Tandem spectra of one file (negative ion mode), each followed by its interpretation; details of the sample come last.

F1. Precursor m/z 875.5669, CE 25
(875.5640, 100) = C46H84O13P- precursor; (293.2488, 50) = C19H33O2-; (283.2641, 41) = C18H35O2-; (241.0115, 40) = C6H10O8P-; (419.2575, 24) = C21H40O6P-
(581.3104, 18) = C27H50O11P-; (102.9553, 10); (223.0006, 7) = C6H8O7P-; (152.9947, 6); (297.0380, 6) = C9H14O9P-
(738.3618, 6); (315.6954, 5); (114.9944, 5); (102.8585, 5)
Interpretation: PI 18:0_19:2, C46H85O13P, [M-H]-; phosphatidylinositol by its class-specific fragments. Retention time: 544 s.

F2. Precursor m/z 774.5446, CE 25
(329.2486, 100) = C22H33O2-; (774.5444, 19) = C45H77NO7P- precursor; (462.2992, 14) = C23H45NO6P-; (285.2585, 7) = C21H33-; (444.2878, 5) = C23H43NO5P-
(140.0106, 2)
Interpretation: The ion is C45H77NO7P-. Likely class: Glycerophospholipids. Estimated probability 1.00. Retention time: 558 s.

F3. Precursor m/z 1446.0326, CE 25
(303.2331, 100) = C20H31O2-; (722.5123, 41); (436.2844, 15); (418.2732, 7) = C21H41NO5P-; (259.2411, 6)
(1101.5122, 3); (739.1297, 3); (719.6659, 3); (78.9875, 3)
Interpretation: The ion is C82H147N2O14P2-. Likely class: Glycerophospholipids. This ion alone may not settle the call. Estimated probability 0.98. Retention time: 554 s.

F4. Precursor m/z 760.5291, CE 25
(327.2328, 100) = C22H31O2-; (450.2993, 37) = C22H45NO6P-; (283.2424, 36) = C21H31-; (253.2176, 27) = C16H29O2-; (760.5273, 27) = C44H75NO7P- precursor
(700.5283, 13); (229.1969, 10) = C17H25-; (281.2460, 10); (673.4792, 9); (432.2895, 7)
(695.2657, 6); (460.1403, 5); (187.9949, 5); (231.1430, 5)
Interpretation: Ion C44H75NO7P-, likely [M-H]- of C44H76NO7P; structure open. Likely class: Glycerophospholipids. Estimated probability 0.96. Retention time: 556 s.

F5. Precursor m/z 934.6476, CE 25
(888.6419, 100) = C48H90NO13- (CH2O2 lost); (89.0229, 51); (101.0230, 47); (113.0232, 37); (564.5356, 28) = C36H70NO3-
(119.0336, 23); (726.5902, 20) = C42H80NO8-; (112.9841, 20); (179.0556, 19) = C6H11O6-; (161.0449, 16) = C6H9O5-
(143.0337, 14); (708.5764, 11) = C42H78NO7-; (183.9793, 8); (240.1022, 7) = C15H14NO2-
Interpretation: The ion is C49H92NO15-. Likely class: Sphingolipids. Estimated probability 0.95. Retention time: 557 s.

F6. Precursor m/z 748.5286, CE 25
(329.2487, 100) = C22H33O2-; (303.2330, 74) = C20H31O2-; (748.5281, 30) = C43H75NO7P- precursor; (436.2833, 15) = C21H43NO6P-; (462.2993, 11) = C23H45NO6P-
(285.2588, 8) = C21H33-; (259.2428, 5) = C19H31-; (418.2731, 5) = C21H41NO5P-; (140.0107, 4); (444.2889, 4)
(196.0376, 3)
Interpretation: The ion is C43H75NO7P-. Likely class: Glycerophospholipids. Estimated probability 1.00. Retention time: 556 s.

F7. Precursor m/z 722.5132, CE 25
(303.2330, 100) = C20H31O2-; (436.2834, 16) = C21H43NO6P-; (722.5131, 16) = C41H73NO7P- precursor; (259.2431, 8) = C19H31-; (418.2733, 5) = C21H41NO5P-
Interpretation: The ion is C41H73NO7P-. Likely class: Glycerophospholipids. Estimated probability 1.00. Retention time: 552 s.

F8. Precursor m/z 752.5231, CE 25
(303.2329, 100) = C20H31O2-; (269.2487, 40) = C17H33O2-; (752.5331, 14); (253.2161, 6); (259.2434, 4) = C19H31-
(702.5482, 4); (466.2940, 3); (140.0112, 3); (514.5380, 3); (279.7626, 3)
(582.6390, 3); (238.9476, 2); (107.8939, 2); (214.0473, 2)
Interpretation: [M-H]- of PE 17:0_20:4, C42H76NO8P (rule-based lipid annotation). Double-bond positions are not determined. Retention time: 554 s.

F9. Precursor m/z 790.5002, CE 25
(303.2330, 100) = C20H31O2-; (722.5132, 31) = C41H73NO7P- (CHNaO2 lost); (267.2329, 30) = C17H31O2-; (255.2327, 22) = C16H31O2-; (730.5403, 21)
(281.2486, 14) = C18H33O2-; (436.2829, 13); (301.2177, 7) = C20H29O2-; (241.2178, 6) = C15H29O2-; (253.2161, 6)
(259.2439, 6) = C19H31-; (418.2736, 6); (309.2799, 5) = C20H37O2-; (329.2489, 4)
Interpretation: [M-H+HCOONa]- of PE O-36:5, C41H74NO7P. This ion alone may not settle the call. Estimated probability 0.92. Retention time: 549 s.

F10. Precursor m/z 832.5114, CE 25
(301.2172, 100) = C20H29O2-; (283.2643, 51) = C18H35O2-; (764.5225, 44); (257.2275, 18) = C19H29-; (480.3102, 7)
(140.0107, 5); (303.2329, 4); (84.9485, 3); (283.2340, 3); (196.0371, 3)
(203.1802, 2); (112.9841, 2)
Interpretation: [M-H+HCOONa]- of PE 38:5, C43H76NO8P. This ion alone may not settle the call. Estimated probability 0.92. Retention time: 543 s.

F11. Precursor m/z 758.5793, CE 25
(550.5206, 100) = C35H68NO3-; (712.5728, 89) = C41H78NO8- (CH2O2 lost); (101.0231, 43); (89.0230, 36); (119.0339, 27)
(113.0230, 25); (179.0555, 7) = C6H11O6-; (294.2789, 6); (143.0343, 5) = C6H7O4-; (269.2485, 5) = C17H33O2-
(161.0448, 5) = C6H9O5-; (131.0335, 5); (85.0275, 4); (95.0120, 4)
Interpretation: The ion is C42H80NO10-. Likely class: Sphingolipids. Estimated probability 0.99. Retention time: 547 s.

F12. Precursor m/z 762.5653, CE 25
(253.2172, 100) = C16H29O2-; (702.5445, 46) = C39H77NO7P- (C2H4O2 lost); (466.3298, 9) = C23H49NO6P-; (227.2015, 6) = C14H27O2-; (78.0619, 3)
(448.3202, 2); (255.2327, 2)
Interpretation: The ion is C41H81NO9P-. Likely class: Glycerophospholipids. Estimated probability 1.00. Retention time: 549 s.

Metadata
Organism or sample type: Homo sapiens
Mass spectrometer: Thermo Q Exactive Orbitrap
Sample: genotype: STBD1 knockdown (shSTBD1); method: negative ion mode; strain: RCC4; extract: methanol-chloroform lipid extraction; medium: DMEM with 10% fetal bovine serum; material: renal cancer cells
Title: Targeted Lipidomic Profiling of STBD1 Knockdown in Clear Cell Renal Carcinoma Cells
